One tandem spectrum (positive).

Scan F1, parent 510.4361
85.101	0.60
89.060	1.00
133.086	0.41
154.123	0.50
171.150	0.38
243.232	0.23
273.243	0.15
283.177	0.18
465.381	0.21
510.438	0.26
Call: Composition C27H60NO7+; not identified further. (p = 0.97). Observed at 11.1 min.
Assigned peaks: 85.101 = C6H13+; 154.123 = C9H16NO+; 243.232 = C15H31O2+; 273.243 = C16H33O3+; 465.381 = C25H53O7+ (loss of C2H7N); 510.438 = precursor

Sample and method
Source given for the study: environmental samples
MS platform: Q Exactive
Study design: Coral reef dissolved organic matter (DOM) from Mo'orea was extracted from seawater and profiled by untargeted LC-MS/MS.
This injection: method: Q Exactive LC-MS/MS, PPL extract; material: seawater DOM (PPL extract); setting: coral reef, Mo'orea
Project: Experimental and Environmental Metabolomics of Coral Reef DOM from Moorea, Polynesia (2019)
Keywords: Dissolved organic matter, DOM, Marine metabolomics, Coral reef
